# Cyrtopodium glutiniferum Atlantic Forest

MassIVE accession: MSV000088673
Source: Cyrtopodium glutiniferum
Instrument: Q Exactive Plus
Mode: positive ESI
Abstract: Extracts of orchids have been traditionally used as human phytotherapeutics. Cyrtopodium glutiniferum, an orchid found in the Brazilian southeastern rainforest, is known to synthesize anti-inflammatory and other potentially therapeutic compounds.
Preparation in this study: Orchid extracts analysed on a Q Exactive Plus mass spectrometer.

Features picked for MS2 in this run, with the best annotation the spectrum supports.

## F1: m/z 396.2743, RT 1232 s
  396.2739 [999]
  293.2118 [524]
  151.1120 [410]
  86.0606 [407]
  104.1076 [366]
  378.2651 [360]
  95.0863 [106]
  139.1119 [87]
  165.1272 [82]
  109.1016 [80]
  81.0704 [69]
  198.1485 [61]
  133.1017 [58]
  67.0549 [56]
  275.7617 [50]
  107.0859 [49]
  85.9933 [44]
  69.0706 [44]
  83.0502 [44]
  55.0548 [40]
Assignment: The ion is C22H38NO5+.
Annotated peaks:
  55.0548 = C4H7+
  67.0549 = C5H7+
  69.0706 = C5H9+
  81.0704 = C6H9+
  83.0502 = C5H7O+
  86.0606 = C4H8NO+
  95.0863 = C7H11+
  104.1076 = C5H14NO+
  107.0859 = C8H11+
  109.1016 = C8H13+
  133.1017 = C10H13+
  139.1119 = C9H15O+
  151.1120 = C10H15O+
  165.1272 = C11H17O+
  293.2118 = C18H29O3+
  378.2651 = C22H36NO4+
  396.2739 = precursor

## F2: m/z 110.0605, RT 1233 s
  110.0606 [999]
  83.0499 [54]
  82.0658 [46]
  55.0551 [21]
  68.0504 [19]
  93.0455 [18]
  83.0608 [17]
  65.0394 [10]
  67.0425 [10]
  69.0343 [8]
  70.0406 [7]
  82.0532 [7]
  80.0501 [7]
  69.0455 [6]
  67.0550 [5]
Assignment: The ion is C6H8NO+.
Annotated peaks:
  55.0551 = C4H7+
  65.0394 = C5H5+
  67.0550 = C5H7+
  68.0504 = C4H6N+
  69.0343 = C4H5O+
  80.0501 = C5H6N+
  82.0658 = C5H8N+
  83.0499 = C5H7O+
  110.0606 = precursor

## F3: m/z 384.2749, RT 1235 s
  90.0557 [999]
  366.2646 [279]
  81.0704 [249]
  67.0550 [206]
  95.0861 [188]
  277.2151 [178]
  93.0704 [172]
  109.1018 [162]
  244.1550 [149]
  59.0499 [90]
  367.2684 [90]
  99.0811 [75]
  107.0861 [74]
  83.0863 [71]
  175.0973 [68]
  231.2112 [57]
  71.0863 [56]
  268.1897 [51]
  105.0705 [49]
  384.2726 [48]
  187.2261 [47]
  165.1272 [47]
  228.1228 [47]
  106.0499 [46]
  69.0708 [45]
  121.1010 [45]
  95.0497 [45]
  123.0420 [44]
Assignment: Ion C21H38NO5+, likely [M+H]+ of C21H37NO5; structure open.
Annotated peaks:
  59.0499 = C3H7O+
  67.0550 = C5H7+
  69.0708 = C5H9+
  71.0863 = C5H11+
  81.0704 = C6H9+
  83.0863 = C6H11+
  90.0557 = C3H8NO2+
  93.0704 = C7H9+
  95.0497 = C6H7O+
  95.0861 = C7H11+
  99.0811 = C6H11O+
  105.0705 = C8H9+
  106.0499 = C3H8NO3+
  107.0861 = C8H11+
  109.1018 = C8H13+
  121.1010 = C9H13+
  165.1272 = C11H17O+
  175.0973 = C8H15O4+
  231.2112 = C17H27+
  244.1550 = C12H22NO4+
  366.2646 = C21H36NO4+
  384.2726 = precursor

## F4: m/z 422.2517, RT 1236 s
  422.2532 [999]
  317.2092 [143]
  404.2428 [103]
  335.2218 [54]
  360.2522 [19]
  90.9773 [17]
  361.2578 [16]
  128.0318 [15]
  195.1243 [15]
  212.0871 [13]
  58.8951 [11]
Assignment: Ion C21H37NNaO6+, likely [M+Na]+ of C21H37NO6; structure open.
Annotated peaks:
  128.0318 = C3H7NNaO3+
  195.1243 = C8H19O5+
  317.2092 = C18H30NaO3+
  360.2522 = C20H35NNaO3+
  404.2428 = C21H35NNaO5+
  422.2532 = precursor

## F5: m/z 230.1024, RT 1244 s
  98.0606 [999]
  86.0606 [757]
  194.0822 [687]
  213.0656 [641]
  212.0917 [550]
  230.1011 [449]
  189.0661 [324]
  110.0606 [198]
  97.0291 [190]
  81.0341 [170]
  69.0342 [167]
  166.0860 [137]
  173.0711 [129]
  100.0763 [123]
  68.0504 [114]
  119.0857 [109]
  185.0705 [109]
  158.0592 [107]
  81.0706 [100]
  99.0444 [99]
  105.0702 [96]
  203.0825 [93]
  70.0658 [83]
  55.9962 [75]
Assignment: The ion is C10H16NO5+.
Annotated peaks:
  68.0504 = C4H6N+
  69.0342 = C4H5O+
  70.0658 = C4H8N+
  81.0341 = C5H5O+
  81.0706 = C6H9+
  86.0606 = C4H8NO+
  97.0291 = C5H5O2+
  98.0606 = C5H8NO+
  99.0444 = C5H7O2+
  100.0763 = C5H10NO+
  105.0702 = C8H9+
  110.0606 = C6H8NO+
  119.0857 = C9H11+
  166.0860 = C9H12NO2+
  194.0822 = C10H12NO3+
  212.0917 = C10H14NO4+
  230.1011 = precursor

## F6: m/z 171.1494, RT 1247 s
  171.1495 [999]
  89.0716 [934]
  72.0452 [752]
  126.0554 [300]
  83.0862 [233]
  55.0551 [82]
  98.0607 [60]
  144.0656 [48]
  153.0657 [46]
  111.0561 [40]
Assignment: Ion C9H19N2O+, likely [M+H]+ of C9H18N2O; structure open.
Annotated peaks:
  55.0551 = C4H7+
  72.0452 = C3H6NO+
  83.0862 = C6H11+
  89.0716 = C3H9N2O+
  98.0607 = C5H8NO+
  171.1495 = precursor
Ranked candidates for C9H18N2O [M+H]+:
  3-Cyclohexyl-1,1-dimethylurea, CN(C)C(=O)NC1CCCCC1, p=0.20
  other, p=0.80

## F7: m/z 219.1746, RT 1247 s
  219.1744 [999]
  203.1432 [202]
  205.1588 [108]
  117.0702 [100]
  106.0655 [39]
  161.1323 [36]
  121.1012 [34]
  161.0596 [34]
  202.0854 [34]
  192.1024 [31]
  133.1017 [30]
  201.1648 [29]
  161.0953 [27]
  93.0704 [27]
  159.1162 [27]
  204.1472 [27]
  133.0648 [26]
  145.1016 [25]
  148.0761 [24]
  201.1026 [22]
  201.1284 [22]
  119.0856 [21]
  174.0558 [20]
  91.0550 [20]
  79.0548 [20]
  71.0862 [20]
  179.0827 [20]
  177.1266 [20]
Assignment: The ion is C15H23O+.
Annotated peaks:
  71.0862 = C5H11+
  79.0548 = C6H7+
  91.0550 = C7H7+
  93.0704 = C7H9+
  117.0702 = C9H9+
  119.0856 = C9H11+
  121.1012 = C9H13+
  133.0648 = C9H9O+
  133.1017 = C10H13+
  145.1016 = C11H13+
  161.1323 = C12H17+
  201.1648 = C15H21+
  203.1432 = C14H19O+
  205.1588 = C14H21O+
  219.1744 = precursor
Ranked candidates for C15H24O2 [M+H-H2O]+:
  3,5-Di-tert-butyl-4-hydroxybenzyl alcohol, CC(C)(C)c1cc(CO)cc(C(C)(C)C)c1O, p=0.07
  2,6-di-tert-butyl-4-methoxyphenol, COc1cc(C(C)(C)C)c(O)c(C(C)(C)C)c1, p=0.04
  other, p=0.89

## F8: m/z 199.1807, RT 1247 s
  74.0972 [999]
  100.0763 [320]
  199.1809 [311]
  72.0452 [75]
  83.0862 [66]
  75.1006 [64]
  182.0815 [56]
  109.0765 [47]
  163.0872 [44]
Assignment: Ion C11H23N2O+, likely [M+H]+ of C11H22N2O; structure open. Likely class: Organic carbonic acids and derivatives.
Annotated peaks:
  72.0452 = C3H6NO+
  74.0972 = C4H12N+
  83.0862 = C6H11+
  100.0763 = C5H10NO+
  109.0765 = C6H9N2+
  199.1809 = precursor
Ranked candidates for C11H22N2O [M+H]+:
  3-cyclohexyl-1,1-diethylurea, CCN(CC)C(=O)NC1CCCCC1, p=0.17
  3-(cyclopentylmethyl)-1,1-diethylurea, CCN(CC)C(=O)NCC1CCCC1, p=0.05
  other, p=0.78
